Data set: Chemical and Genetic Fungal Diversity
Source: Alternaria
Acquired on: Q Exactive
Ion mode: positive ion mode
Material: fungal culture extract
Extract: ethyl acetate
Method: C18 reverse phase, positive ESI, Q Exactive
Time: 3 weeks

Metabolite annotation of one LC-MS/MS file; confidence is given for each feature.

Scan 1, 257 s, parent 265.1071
83.0491 / 23 <C5H7O+>
93.0699 / 12 <C7H9+>
135.0441 / 11 <C8H7O2+>
139.0390 / 94 <C7H7O3+>
139.0753 / 30 <C8H11O2+>
179.0339 / 37 <C9H7O4+ (C5H10O lost)>
191.1065 / 13 <C12H15O2+ (C2H2O3 lost)>
197.0445 / 67 <C9H9O5+ (C5H8 lost)>
203.0706 / 22 <C12H11O3+ (C2H6O2 lost)>
203.1066 / 79 <C13H15O2+ (CH2O3 lost)>
219.0654 / 19 <C12H11O4+ (C2H6O lost)>
247.0965 / 100 <C14H15O4+ (H2O lost)>
247.1693 / 15
265.1068 / 97 <C14H17O5+ (precursor)>
Call: Composition C14H17O5+; not identified further.

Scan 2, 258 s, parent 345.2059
60.0447 / 48
95.0492 / 38 <C6H7O+>
107.0856 / 31 <C8H11+>
109.1012 / 46 <C8H13+>
123.0441 / 44 <C7H7O2+>
141.0547 / 36 <C7H9O3+>
145.1012 / 69 <C11H13+>
147.1169 / 42 <C11H15+>
159.1169 / 39 <C12H15+>
187.1482 / 74 <C14H19+>
201.1638 / 30 <C15H21+>
309.1842 / 36 <C21H25O2+ (2 H2O lost)>
327.1954 / 88 <C21H27O3+ (H2O lost)>
345.2060 / 100 <C21H29O4+ (precursor)>
Call: Composition C21H29O4+; not identified further.

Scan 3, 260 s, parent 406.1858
57.0702 / 15 <C4H9+>
133.0649 / 7 <C9H9O+>
135.0441 / 100 <C8H7O2+>
147.0441 / 9 <C9H7O2+>
147.0804 / 6 <C10H11O+>
161.0961 / 11 <C11H13O+>
171.0805 / 9 <C12H11O+>
174.0763 / 8 <C7H12NO4+>
187.0756 / 8 <C12H11O2+>
189.0910 / 42 <C12H13O2+>
205.0861 / 10 <C12H13O3+>
322.1284 / 18 <C16H20NO6+ (C5H8O lost)>
365.0688 / 6
389.1948 / 9
Call: Composition C21H28NO7+; not identified further.

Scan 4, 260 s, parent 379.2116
95.0491 / 25 <C6H7O+>
123.0441 / 68 <C7H7O2+>
145.1012 / 27 <C11H13+>
147.1169 / 23 <C11H15+>
179.0704 / 27 <C10H11O3+>
197.0810 / 70 <C10H13O4+>
201.0912 / 24 <C13H13O2+>
203.1432 / 31 <C14H19O+>
221.1533 / 26 <C14H21O2+>
297.1848 / 25 <C20H25O2+ (CH6O4 lost)>
325.1797 / 44 <C21H25O3+ (3 H2O lost)>
343.1902 / 100 <C21H27O4+ (2 H2O lost)>
361.2007 / 59 <C21H29O5+ (H2O lost)>
379.2104 / 38 <C21H31O6+ (precursor)>
Call: Likely formula C21H30O6 ([M+H]+, ion C21H31O6+).

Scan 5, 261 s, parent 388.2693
60.0447 / 8 <C2H6NO+>
71.0856 / 8 <C5H11+>
99.0805 / 16 <C6H11O+>
102.0550 / 20 <C4H8NO2+>
139.1119 / 9 <C9H15O+>
142.1228 / 13 <C8H16NO+>
172.1332 / 30 <C9H18NO2+>
173.1174 / 8 <C9H17O3+>
196.1333 / 19 <C11H18NO2+>
212.1645 / 8 <C12H22NO2+>
214.1439 / 100 <C11H20NO3+>
247.1663 / 11
293.2112 / 15 <C18H29O3+ (C2H9NO3 lost)>
388.2699 / 27 <C20H38NO6+ (precursor)>
Call: Ion formula probably C20H38NO6+.
